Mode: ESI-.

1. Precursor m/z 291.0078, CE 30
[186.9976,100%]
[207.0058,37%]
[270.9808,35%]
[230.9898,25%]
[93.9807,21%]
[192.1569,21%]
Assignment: Unknown. It comes off at 230 s.

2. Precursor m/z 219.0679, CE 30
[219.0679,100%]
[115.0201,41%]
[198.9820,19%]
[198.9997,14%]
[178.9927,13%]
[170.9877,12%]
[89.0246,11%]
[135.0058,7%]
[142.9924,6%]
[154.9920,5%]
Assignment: Unknown. It comes off at 239 s.

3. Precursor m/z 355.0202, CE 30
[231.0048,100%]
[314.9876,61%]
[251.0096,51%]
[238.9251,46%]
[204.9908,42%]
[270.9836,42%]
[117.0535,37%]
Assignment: No confident match or formula. It comes off at 233 s.

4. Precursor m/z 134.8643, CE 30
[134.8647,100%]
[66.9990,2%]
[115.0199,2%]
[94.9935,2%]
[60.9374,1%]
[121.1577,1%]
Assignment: No annotation. It comes off at 236 s.

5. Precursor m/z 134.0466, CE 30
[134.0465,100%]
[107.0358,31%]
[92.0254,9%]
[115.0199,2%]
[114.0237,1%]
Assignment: Composition C5H4N5-; not identified further. Estimated probability 0.92. It comes off at 183 s.
Peak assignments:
  92.0254 C4H2N3- (CH2N2 lost)
  107.0358 C4H3N4- (HCN lost)
  134.0465 C5H4N5- (precursor)

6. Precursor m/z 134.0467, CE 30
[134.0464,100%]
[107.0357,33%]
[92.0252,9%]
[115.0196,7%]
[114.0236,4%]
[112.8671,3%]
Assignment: Composition C5H4N5-; not identified further. Estimated probability 1.00. It comes off at 191 s.
Peak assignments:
  92.0252 C4H2N3- (CH2N2 lost)
  107.0357 C4H3N4- (HCN lost)
  134.0464 C5H4N5- (precursor)

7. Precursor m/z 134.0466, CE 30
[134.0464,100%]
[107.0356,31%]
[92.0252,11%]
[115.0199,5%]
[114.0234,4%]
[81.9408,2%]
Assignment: Composition C5H4N5-; not identified further. Estimated probability 0.95. It comes off at 187 s.
Peak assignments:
  92.0252 C4H2N3- (CH2N2 lost)
  107.0356 C4H3N4- (HCN lost)
  134.0464 C5H4N5- (precursor)

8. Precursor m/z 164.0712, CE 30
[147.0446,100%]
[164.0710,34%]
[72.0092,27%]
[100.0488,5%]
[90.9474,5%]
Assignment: Composition C9H10NO2-; not identified further. Estimated probability 0.99. It comes off at 282 s.
Peak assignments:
  72.0092 C2H2NO2- (C7H8 lost)
  147.0446 C9H7O2- (NH3 lost)
  164.0710 C9H10NO2- (precursor)

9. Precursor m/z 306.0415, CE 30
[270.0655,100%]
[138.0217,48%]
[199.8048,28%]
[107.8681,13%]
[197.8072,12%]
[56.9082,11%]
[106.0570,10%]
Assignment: No confident match or formula. It comes off at 259 s.

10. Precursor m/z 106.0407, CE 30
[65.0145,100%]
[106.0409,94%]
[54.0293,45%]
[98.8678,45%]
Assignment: Likely formula C5H5N3 ([M-H]-, ion C5H4N3-). Estimated probability 0.93. It comes off at 253 s.
Peak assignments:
  65.0145 C3HN2- (C2H3N lost)
  106.0409 C5H4N3- (precursor)

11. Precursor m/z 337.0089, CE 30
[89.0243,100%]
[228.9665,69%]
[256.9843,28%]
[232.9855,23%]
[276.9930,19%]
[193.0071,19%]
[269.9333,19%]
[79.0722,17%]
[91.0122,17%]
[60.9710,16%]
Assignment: No annotation. It comes off at 172 s.

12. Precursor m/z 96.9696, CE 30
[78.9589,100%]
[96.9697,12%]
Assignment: Composition CH2ClO3-; not identified further. Estimated probability 0.91. It comes off at 272 s.
Chance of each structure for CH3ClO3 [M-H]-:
  chloromethanetriol, OC(O)(O)Cl 0.22
  other 0.78
Peak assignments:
  78.9589 CClO2- (H2O lost)
  96.9697 CH2ClO3- (precursor)

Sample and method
MS platform: Thermo Q Exactive HF hybrid Orbitrap
Sample metadata: run type: pooled QC; chromatography: HILIC; XBridge BEH Amide (100 x 2.1mm,2.5um); material: HEK cells
Data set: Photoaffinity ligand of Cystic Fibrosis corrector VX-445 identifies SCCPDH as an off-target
